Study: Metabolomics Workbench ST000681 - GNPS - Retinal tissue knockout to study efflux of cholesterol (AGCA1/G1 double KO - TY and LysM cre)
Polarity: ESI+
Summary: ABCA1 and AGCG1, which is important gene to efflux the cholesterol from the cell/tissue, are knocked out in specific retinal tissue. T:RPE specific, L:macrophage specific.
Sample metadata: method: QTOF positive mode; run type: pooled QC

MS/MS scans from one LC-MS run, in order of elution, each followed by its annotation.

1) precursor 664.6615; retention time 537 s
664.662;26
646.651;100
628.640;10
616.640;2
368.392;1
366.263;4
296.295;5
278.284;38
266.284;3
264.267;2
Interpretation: Composition C43H86NO3+; not identified further. Estimated probability 1.00.
Peaks:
m/z 278.284 C19H36N+
m/z 296.295 C19H38NO+
m/z 628.640 C43H82NO+ (loss of 2 H2O)
m/z 646.651 C43H84NO2+ (loss of H2O)
m/z 664.662 precursor

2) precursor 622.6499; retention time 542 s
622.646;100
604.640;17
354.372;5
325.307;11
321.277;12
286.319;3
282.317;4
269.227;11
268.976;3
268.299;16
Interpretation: Tentative composition C41H84NO2+. Estimated probability 0.55.
Peaks:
m/z 268.299 C18H38N+
m/z 282.317 C19H40N+
m/z 325.307 C21H41O2+
m/z 354.372 C23H48NO+
m/z 604.640 C41H82NO+ (loss of H2O)
m/z 622.646 precursor

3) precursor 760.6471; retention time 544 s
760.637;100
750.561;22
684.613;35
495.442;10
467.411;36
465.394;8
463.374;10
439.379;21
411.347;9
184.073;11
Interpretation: Formula only (level 4): ion C47H86NO6+; adduct uncertain.
Peaks:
m/z 411.347 C25H47O4+
m/z 439.379 C27H51O4+
m/z 463.374 C29H51O4+
m/z 465.394 C29H53O4+
m/z 495.442 C31H59O4+
m/z 684.613 C41H82NO6+ (loss of C6H4)
m/z 760.637 precursor

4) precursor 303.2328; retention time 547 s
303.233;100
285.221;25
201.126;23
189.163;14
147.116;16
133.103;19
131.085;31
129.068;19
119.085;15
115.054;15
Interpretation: Composition C20H31O2+; not identified further. Estimated probability 1.00.
Peaks:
m/z 115.054 C9H7+
m/z 119.085 C9H11+
m/z 131.085 C10H11+
m/z 147.116 C11H15+
m/z 189.163 C14H21+
m/z 201.126 C14H17O+
m/z 285.221 C20H29O+ (loss of H2O)
m/z 303.233 precursor

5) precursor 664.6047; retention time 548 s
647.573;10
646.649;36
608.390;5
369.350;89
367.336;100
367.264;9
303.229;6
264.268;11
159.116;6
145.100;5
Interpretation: [M+NH4]+ of CE 18:3, C45H74O2 (rule-based lipid annotation). The chain is known only by its carbons and double bonds.
Peaks:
m/z 145.100 C11H13+
m/z 159.116 C12H15+
m/z 264.268 C18H34N+
m/z 303.229 C20H31O2+
m/z 367.264 C25H35O2+
m/z 367.336 C27H43+
m/z 369.350 C27H45+
m/z 647.573 C45H75O2+ (loss of NH3)

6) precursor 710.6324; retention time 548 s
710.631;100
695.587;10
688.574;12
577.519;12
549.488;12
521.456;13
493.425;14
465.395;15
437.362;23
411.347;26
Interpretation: triacylglycerol; TG 40:1; C43H80O6; [M+NH4]+.
Peaks:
m/z 411.347 C25H47O4+
m/z 437.362 C27H49O4+
m/z 465.395 C29H53O4+
m/z 493.425 C31H57O4+
m/z 521.456 C33H61O4+
m/z 549.488 C35H65O4+
m/z 577.519 C37H69O4+
m/z 710.631 precursor

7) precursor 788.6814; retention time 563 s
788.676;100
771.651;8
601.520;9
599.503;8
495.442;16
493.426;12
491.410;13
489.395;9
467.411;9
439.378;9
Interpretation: Composition C49H90NO6+; not identified further. Likely class: Glycerolipids. Estimated probability 1.00.
Peaks:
m/z 439.378 C27H51O4+
m/z 489.395 C31H53O4+
m/z 491.410 C31H55O4+
m/z 493.426 C31H57O4+
m/z 495.442 C31H59O4+
m/z 599.503 C39H67O4+
m/z 601.520 C39H69O4+
m/z 771.651 C49H87O6+ (loss of NH3)
m/z 788.676 precursor

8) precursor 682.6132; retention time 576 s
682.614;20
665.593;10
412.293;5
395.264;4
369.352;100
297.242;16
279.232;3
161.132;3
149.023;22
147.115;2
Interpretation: [M+NH4]+ of CE 18:2;O, C45H76O3. Estimated probability 0.96.
Peaks:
m/z 149.023 C8H5O3+
m/z 297.242 C18H33O3+
m/z 369.352 C27H45+
m/z 682.614 precursor

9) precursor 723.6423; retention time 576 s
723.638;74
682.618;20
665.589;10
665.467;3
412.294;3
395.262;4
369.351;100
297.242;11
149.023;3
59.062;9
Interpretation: Composition C47H83N2O3+; not identified further. This ion alone may not settle the call. Estimated probability 0.90.
Peaks:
m/z 297.242 C18H33O3+
m/z 369.351 C27H45+
m/z 665.589 C45H77O3+ (loss of C2H6N2)
m/z 723.638 precursor

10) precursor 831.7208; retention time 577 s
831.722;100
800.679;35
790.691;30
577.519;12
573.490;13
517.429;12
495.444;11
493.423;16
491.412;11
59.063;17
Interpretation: Composition C51H95N2O6+; not identified further. This ion alone may not settle the call. Estimated probability 0.91.
Peaks:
m/z 491.412 C31H55O4+
m/z 573.490 C37H65O4+
m/z 577.519 C37H69O4+
m/z 790.691 C49H92NO6+ (loss of C2H3N)
m/z 800.679 C50H90NO6+ (loss of CH5N)
m/z 831.722 precursor

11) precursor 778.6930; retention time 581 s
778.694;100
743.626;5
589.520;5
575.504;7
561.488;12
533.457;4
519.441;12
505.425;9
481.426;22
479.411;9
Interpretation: Level 3: TG 45:2 | C48H88O6 | [M+NH4]+. Only the total of carbons and double bonds is known.
Peaks:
m/z 479.411 C30H55O4+
m/z 481.426 C30H57O4+
m/z 505.425 C32H57O4+
m/z 519.441 C33H59O4+
m/z 533.457 C34H61O4+
m/z 561.488 C36H65O4+
m/z 575.504 C37H67O4+
m/z 589.520 C38H69O4+
m/z 778.694 precursor

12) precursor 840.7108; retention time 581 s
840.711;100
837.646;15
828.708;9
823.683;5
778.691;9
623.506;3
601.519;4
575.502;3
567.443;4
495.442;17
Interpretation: Composition C53H94NO6+; not identified further. Estimated probability 0.94.
Peaks:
m/z 567.443 C37H59O4+
m/z 575.502 C37H67O4+
m/z 601.519 C39H69O4+
m/z 623.506 C41H67O4+
m/z 823.683 C53H91O6+ (loss of NH3)
m/z 840.711 precursor

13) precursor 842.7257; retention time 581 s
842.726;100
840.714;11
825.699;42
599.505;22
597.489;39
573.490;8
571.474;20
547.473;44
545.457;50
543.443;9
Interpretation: triacylglycerol; TG 50:5; C53H92O6; [M+NH4]+.
Peaks:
m/z 543.443 C35H59O4+
m/z 545.457 C35H61O4+
m/z 547.473 C35H63O4+
m/z 571.474 C37H63O4+
m/z 573.490 C37H65O4+
m/z 597.489 C39H65O4+
m/z 599.505 C39H67O4+
m/z 825.699 C53H93O6+ (loss of NH3)
m/z 842.726 precursor

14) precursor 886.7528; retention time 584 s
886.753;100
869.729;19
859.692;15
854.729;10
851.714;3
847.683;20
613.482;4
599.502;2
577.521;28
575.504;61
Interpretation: Composition C55H100NO7+; not identified further. Likely class: Glycerolipids. Estimated probability 0.98.
Peaks:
m/z 575.504 C37H67O4+
m/z 613.482 C39H65O5+
m/z 851.714 C55H95O6+ (loss of H2O + NH3)
m/z 886.753 precursor

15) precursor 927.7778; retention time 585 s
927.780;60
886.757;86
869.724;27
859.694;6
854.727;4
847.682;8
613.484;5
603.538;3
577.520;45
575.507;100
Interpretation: Composition C57H103N2O7+; not identified further. This ion alone may not settle the call. Estimated probability 0.92.
Peaks:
m/z 577.520 C37H69O4+
m/z 613.484 C39H65O5+
m/z 854.727 C54H96NO6+ (loss of C3H7NO)
m/z 869.724 C55H97O7+ (loss of C2H6N2)
m/z 927.780 precursor

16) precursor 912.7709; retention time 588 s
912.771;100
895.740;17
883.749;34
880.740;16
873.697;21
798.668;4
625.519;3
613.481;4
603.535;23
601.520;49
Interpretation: Composition C57H102NO7+; not identified further. Likely class: Glycerolipids. Estimated probability 0.99.
Peaks:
m/z 601.520 C39H69O4+
m/z 603.535 C39H71O4+
m/z 613.481 C39H65O5+
m/z 625.519 C41H69O4+
m/z 798.668 C54H88NO3+
m/z 880.740 C56H98NO6+ (loss of CH4O)
m/z 895.740 C57H99O7+ (loss of NH3)
m/z 912.771 precursor

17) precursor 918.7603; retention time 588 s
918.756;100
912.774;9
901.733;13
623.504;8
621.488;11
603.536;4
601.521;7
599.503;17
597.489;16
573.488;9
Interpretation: Composition C59H100NO6+; not identified further. Likely class: Glycerolipids. Estimated probability 1.00.
Peaks:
m/z 573.488 C37H65O4+
m/z 597.489 C39H65O4+
m/z 599.503 C39H67O4+
m/z 621.488 C41H65O4+
m/z 623.504 C41H67O4+
m/z 901.733 C59H97O6+ (loss of NH3)
m/z 918.756 precursor

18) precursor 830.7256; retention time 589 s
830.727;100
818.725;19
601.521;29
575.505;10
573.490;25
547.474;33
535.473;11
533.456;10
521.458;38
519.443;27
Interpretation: Composition C52H96NO6+; not identified further. Likely class: Glycerolipids. Estimated probability 0.98.
Peaks:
m/z 519.443 C33H59O4+
m/z 521.458 C33H61O4+
m/z 533.456 C34H61O4+
m/z 535.473 C34H63O4+
m/z 547.474 C35H63O4+
m/z 573.490 C37H65O4+
m/z 575.505 C37H67O4+
m/z 601.521 C39H69O4+
m/z 830.727 precursor

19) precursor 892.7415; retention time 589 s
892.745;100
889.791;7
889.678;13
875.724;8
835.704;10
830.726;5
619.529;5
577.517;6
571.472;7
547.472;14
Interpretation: Composition C57H98NO6+; not identified further. Likely class: Glycerolipids. Estimated probability 0.96.
Peaks:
m/z 547.472 C35H63O4+
m/z 571.472 C37H63O4+
m/z 577.517 C37H69O4+
m/z 619.529 C39H71O5+
m/z 892.745 precursor

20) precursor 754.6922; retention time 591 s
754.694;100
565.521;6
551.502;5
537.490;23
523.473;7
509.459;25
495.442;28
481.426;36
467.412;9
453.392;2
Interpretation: [M+NH4]+ of TG 43:0, C46H88O6 (rule-based lipid annotation).
Peaks:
m/z 453.392 C28H53O4+
m/z 467.412 C29H55O4+
m/z 481.426 C30H57O4+
m/z 495.442 C31H59O4+
m/z 509.459 C32H61O4+
m/z 523.473 C33H63O4+
m/z 537.490 C34H65O4+
m/z 551.502 C35H67O4+
m/z 565.521 C36H69O4+
m/z 754.694 precursor

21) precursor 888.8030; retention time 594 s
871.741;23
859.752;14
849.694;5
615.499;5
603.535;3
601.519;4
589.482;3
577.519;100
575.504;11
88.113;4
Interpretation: Likely formula C56H102O6 ([M+NH4]+, ion C56H106NO6+). Estimated probability 0.90.
Peaks:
m/z 575.504 C37H67O4+
m/z 577.519 C37H69O4+
m/z 601.519 C39H69O4+

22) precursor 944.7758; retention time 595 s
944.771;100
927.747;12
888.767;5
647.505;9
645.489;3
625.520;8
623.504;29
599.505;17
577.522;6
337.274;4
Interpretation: triacylglycerol; TG 58:10; C61H98O6; [M+NH4]+.
Peaks:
m/z 337.274 C21H37O3+
m/z 599.505 C39H67O4+
m/z 623.504 C41H67O4+
m/z 625.520 C41H69O4+
m/z 645.489 C43H65O4+
m/z 647.505 C43H67O4+
m/z 927.747 C61H99O6+ (loss of NH3)
m/z 944.771 precursor

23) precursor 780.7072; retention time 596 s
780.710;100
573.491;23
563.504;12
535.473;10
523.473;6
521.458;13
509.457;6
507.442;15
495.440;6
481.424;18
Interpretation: Composition C48H94NO6+; not identified further. Likely class: Glycerolipids. Estimated probability 0.96.
Peaks:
m/z 481.424 C30H57O4+
m/z 495.440 C31H59O4+
m/z 507.442 C32H59O4+
m/z 509.457 C32H61O4+
m/z 521.458 C33H61O4+
m/z 523.473 C33H63O4+
m/z 535.473 C34H63O4+
m/z 563.504 C36H67O4+
m/z 780.710 precursor

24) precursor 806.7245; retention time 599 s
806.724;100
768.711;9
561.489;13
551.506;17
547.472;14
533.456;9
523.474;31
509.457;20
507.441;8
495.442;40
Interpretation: Composition C50H96NO6+; not identified further. Likely class: Glycerolipids. Estimated probability 0.99.
Peaks:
m/z 495.442 C31H59O4+
m/z 507.441 C32H59O4+
m/z 509.457 C32H61O4+
m/z 523.474 C33H63O4+
m/z 533.456 C34H61O4+
m/z 547.472 C35H63O4+
m/z 551.506 C35H67O4+
m/z 561.489 C36H65O4+
m/z 768.711 C47H94NO6+ (loss of C3H2)
m/z 806.724 precursor

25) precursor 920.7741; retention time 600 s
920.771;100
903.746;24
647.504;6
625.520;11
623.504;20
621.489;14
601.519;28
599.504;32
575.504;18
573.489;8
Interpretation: [M+NH4]+ of TG 56:8, C59H98O6 (rule-based lipid annotation).
Peaks:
m/z 573.489 C37H65O4+
m/z 575.504 C37H67O4+
m/z 599.504 C39H67O4+
m/z 601.519 C39H69O4+
m/z 621.489 C41H65O4+
m/z 623.504 C41H67O4+
m/z 625.520 C41H69O4+
m/z 647.504 C43H67O4+
m/z 903.746 C59H99O6+ (loss of NH3)
m/z 920.771 precursor

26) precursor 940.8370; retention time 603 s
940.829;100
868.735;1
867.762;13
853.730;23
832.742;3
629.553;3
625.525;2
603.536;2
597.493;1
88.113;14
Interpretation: Composition C60H110NO6+; not identified further. Likely class: Glycerolipids. Estimated probability 0.91.
Peaks:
m/z 603.536 C39H71O4+
m/z 629.553 C41H73O4+
m/z 832.742 C52H98NO6+
m/z 853.730 C55H97O6+ (loss of C5H13N)
m/z 868.735 C55H98NO6+ (loss of C5H12)
m/z 940.829 precursor

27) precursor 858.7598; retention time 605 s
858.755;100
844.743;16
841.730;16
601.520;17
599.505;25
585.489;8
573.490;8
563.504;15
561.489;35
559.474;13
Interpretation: Composition C54H100NO6+; not identified further. Estimated probability 1.00.
Peaks:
m/z 559.474 C36H63O4+
m/z 561.489 C36H65O4+
m/z 563.504 C36H67O4+
m/z 573.490 C37H65O4+
m/z 585.489 C38H65O4+
m/z 599.505 C39H67O4+
m/z 601.520 C39H69O4+
m/z 841.730 C54H97O6+ (loss of NH3)
m/z 844.743 C53H98NO6+ (loss of CH2)
m/z 858.755 precursor

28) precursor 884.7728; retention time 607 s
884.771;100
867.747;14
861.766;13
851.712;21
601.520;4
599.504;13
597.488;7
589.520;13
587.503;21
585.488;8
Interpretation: Lipid: TG 53:5 (C56H98O6, [M+NH4]+). Sum composition; the individual chains are not resolved.
Peaks:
m/z 585.488 C38H65O4+
m/z 587.503 C38H67O4+
m/z 589.520 C38H69O4+
m/z 597.488 C39H65O4+
m/z 599.504 C39H67O4+
m/z 601.520 C39H69O4+
m/z 867.747 C56H99O6+ (loss of NH3)
m/z 884.771 precursor

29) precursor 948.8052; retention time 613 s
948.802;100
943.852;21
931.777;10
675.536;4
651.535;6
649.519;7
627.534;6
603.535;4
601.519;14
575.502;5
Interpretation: Lipid: TG 58:8 (C61H102O6, [M+NH4]+).
Peaks:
m/z 575.502 C37H67O4+
m/z 601.519 C39H69O4+
m/z 603.535 C39H71O4+
m/z 627.534 C41H71O4+
m/z 649.519 C43H69O4+
m/z 651.535 C43H71O4+
m/z 675.536 C45H71O4+
m/z 931.777 C61H103O6+ (loss of NH3)
m/z 948.802 precursor

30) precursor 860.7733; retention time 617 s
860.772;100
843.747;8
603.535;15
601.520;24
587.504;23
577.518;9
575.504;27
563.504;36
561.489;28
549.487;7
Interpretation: triacylglycerol; TG 51:3; C54H98O6; [M+NH4]+.
Peaks:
m/z 549.487 C35H65O4+
m/z 561.489 C36H65O4+
m/z 563.504 C36H67O4+
m/z 575.504 C37H67O4+
m/z 577.518 C37H69O4+
m/z 587.504 C38H67O4+
m/z 601.520 C39H69O4+
m/z 603.535 C39H71O4+
m/z 843.747 C54H99O6+ (loss of NH3)
m/z 860.772 precursor

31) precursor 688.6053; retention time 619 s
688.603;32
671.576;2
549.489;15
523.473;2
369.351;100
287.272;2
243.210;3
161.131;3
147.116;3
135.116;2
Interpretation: Fragments are those of a cholesteryl ester. Mass fits CE 20:5, C47H74O2, as [M+NH4]+. Double-bond position and branching are not determined.
Peaks:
m/z 369.351 C27H45+
m/z 688.603 precursor

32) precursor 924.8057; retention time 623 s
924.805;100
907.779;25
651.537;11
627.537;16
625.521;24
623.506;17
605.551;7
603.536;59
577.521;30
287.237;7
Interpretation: Composition C59H106NO6+; not identified further. Likely class: Glycerolipids. Estimated probability 1.00.
Peaks:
m/z 287.237 C20H31O+
m/z 603.536 C39H71O4+
m/z 605.551 C39H73O4+
m/z 623.506 C41H67O4+
m/z 625.521 C41H69O4+
m/z 627.537 C41H71O4+
m/z 651.537 C43H71O4+
m/z 907.779 C59H103O6+ (loss of NH3)
m/z 924.805 precursor

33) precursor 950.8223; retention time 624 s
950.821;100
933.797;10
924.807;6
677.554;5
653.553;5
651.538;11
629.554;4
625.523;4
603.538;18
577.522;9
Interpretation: Composition C61H108NO6+; not identified further. Likely class: Glycerolipids. Estimated probability 1.00.
Peaks:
m/z 625.523 C41H69O4+
m/z 629.554 C41H73O4+
m/z 651.538 C43H71O4+
m/z 653.553 C43H73O4+
m/z 677.554 C45H73O4+
m/z 924.807 C59H106NO6+ (loss of C2H2)
m/z 950.821 precursor

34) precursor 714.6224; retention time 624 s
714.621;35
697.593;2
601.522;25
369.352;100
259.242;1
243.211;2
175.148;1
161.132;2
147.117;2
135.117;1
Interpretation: Composition C49H80NO2+; not identified further. Likely class: Steroids and steroid derivatives. Estimated probability 1.00.
Peaks:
m/z 369.352 C27H45+
m/z 714.621 precursor

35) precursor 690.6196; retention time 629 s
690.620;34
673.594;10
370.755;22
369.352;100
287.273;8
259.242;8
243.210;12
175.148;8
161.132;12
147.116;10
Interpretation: cholesteryl ester; CE 20:4; C47H76O2; [M+NH4]+.
Peaks:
m/z 147.116 C11H15+
m/z 161.132 C12H17+
m/z 175.148 C13H19+
m/z 243.210 C18H27+
m/z 259.242 C19H31+
m/z 287.273 C21H35+
m/z 369.352 C27H45+
m/z 673.594 C47H77O2+ (loss of NH3)
m/z 690.620 precursor

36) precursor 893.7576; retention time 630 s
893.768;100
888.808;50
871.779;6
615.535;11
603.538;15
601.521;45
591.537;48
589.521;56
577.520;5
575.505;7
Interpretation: Tentative composition C56H102NaO6+.
Peaks:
m/z 589.521 C38H69O4+
m/z 591.537 C38H71O4+
m/z 601.521 C39H69O4+
m/z 603.538 C39H71O4+

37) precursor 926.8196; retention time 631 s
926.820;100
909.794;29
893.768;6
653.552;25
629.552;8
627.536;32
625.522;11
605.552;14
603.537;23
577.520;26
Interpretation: Composition C59H108NO6+; not identified further. Estimated probability 1.00.
Peaks:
m/z 577.520 C37H69O4+
m/z 603.537 C39H71O4+
m/z 625.522 C41H69O4+
m/z 627.536 C41H71O4+
m/z 629.552 C41H73O4+
m/z 653.552 C43H73O4+
m/z 909.794 C59H105O6+ (loss of NH3)
m/z 926.820 precursor

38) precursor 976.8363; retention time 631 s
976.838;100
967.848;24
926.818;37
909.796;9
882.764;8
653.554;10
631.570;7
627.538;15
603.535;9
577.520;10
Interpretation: Composition C63H110NO6+; not identified further. Estimated probability 0.91.
Peaks:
m/z 603.535 C39H71O4+
m/z 627.538 C41H71O4+
m/z 631.570 C41H75O4+
m/z 653.554 C43H73O4+
m/z 882.764 C60H100NO3+ (loss of C3H10O3)
m/z 909.796 C59H105O6+ (loss of C4H5N)
m/z 926.818 C59H108NO6+ (loss of C4H2)
m/z 976.838 precursor
